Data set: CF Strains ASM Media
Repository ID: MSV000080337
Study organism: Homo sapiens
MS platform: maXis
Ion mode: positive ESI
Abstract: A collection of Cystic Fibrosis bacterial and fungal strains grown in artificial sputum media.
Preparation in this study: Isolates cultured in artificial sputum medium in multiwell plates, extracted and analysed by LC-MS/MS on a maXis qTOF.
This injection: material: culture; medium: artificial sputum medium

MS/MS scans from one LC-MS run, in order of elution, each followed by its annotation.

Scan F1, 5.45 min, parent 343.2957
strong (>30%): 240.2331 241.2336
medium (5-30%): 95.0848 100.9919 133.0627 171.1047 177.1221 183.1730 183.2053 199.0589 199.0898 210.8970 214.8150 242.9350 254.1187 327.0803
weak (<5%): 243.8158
Ion formula C19H39N2O3+; adduct and structure open. Confidence 0.99.
Fragment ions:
95.0848 C7H11+
177.1221 C7H17N2O3+ loss of C12H22
183.1730 C12H23O+ loss of C7H16N2O2
240.2331 C15H30NO+ loss of C4H9NO2

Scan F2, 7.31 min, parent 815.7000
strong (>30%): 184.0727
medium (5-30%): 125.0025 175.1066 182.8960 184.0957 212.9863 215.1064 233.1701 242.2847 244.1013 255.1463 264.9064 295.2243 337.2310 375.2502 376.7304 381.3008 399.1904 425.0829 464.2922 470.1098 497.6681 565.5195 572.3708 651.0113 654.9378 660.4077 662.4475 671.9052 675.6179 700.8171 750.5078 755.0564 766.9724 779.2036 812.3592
Level 3: SM 42:1;O2 | C47H95N2O6P | [M+H]+.
Fragment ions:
175.1066 C7H15N2O3+
184.0727 C5H15NO4P+
184.0957 C9H14NO3+
215.1064 C14H15O2+
242.2847 C16H36N+
255.1463 C9H24N2O4P+

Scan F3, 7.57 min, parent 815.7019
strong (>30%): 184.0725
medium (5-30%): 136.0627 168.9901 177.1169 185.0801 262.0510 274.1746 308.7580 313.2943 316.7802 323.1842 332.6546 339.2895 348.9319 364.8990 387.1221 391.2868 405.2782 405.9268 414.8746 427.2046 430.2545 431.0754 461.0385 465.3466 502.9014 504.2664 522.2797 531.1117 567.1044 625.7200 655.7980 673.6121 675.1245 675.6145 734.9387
[M+H]+ of SM 42:1;O2, C47H95N2O6P (rule-based lipid annotation). Only the total of carbons and double bonds is known.
Fragment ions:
168.9901 C3H6O6P+
184.0725 C5H15NO4P+
339.2895 C21H39O3+
465.3466 C23H50N2O5P+
675.6145 C39H84N2O4P+ loss of C8H12O2

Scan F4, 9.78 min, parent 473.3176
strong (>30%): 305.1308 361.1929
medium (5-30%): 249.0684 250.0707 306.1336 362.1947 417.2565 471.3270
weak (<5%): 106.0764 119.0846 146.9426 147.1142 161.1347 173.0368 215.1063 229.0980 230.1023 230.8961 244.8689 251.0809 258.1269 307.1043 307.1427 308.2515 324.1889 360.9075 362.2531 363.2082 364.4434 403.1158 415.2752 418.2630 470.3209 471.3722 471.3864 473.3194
Ion C29H46O3P+, likely [M+H]+ of C29H45O3P; structure open. Likely class: Benzene and substituted derivatives. Confidence 0.92.
Fragment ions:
305.1308 C17H22O3P+ loss of C12H24
361.1929 C21H30O3P+ loss of C8H16
417.2565 C25H38O3P+ loss of C4H8
473.3194 precursor
Chance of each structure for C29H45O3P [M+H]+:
CC(C)(C)c1ccc(OP(C)(=O)Oc2ccc(C(C)(C)C)cc2C(C)(C)C)c(C(C)(C)C)c1: 25%
bis(2,4-ditert-butylphenyl) methyl phosphite, COP(Oc1ccc(C(C)(C)C)cc1C(C)(C)C)Oc1ccc(C(C)(C)C)cc1C(C)(C)C: 14%
Cc1cc(C(C)(C)C)c(OP(O)Oc2ccc(C(C)(C)C)cc2C(C)(C)C)c(C(C)(C)C)c1: 11%
something else: 50%

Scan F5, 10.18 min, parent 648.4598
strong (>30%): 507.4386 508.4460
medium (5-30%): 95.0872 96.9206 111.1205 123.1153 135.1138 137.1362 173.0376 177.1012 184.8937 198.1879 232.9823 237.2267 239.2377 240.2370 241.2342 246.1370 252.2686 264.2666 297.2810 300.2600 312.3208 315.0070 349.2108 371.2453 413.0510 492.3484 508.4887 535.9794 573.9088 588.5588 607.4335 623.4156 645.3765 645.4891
Level 3: PE 29:1 | C34H66NO8P | [M+H]+.
Fragment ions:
239.2377 C16H31O+
252.2686 C17H34N+
264.2666 C18H34N+
297.2810 C19H37O2+
492.3484 C25H51NO6P+ loss of C9H16O2
507.4386 C32H59O4+ loss of C2H8NO4P
508.4460 C28H63NO4P+ loss of C6H4O4
607.4335 C32H64O8P+ loss of C2H3N
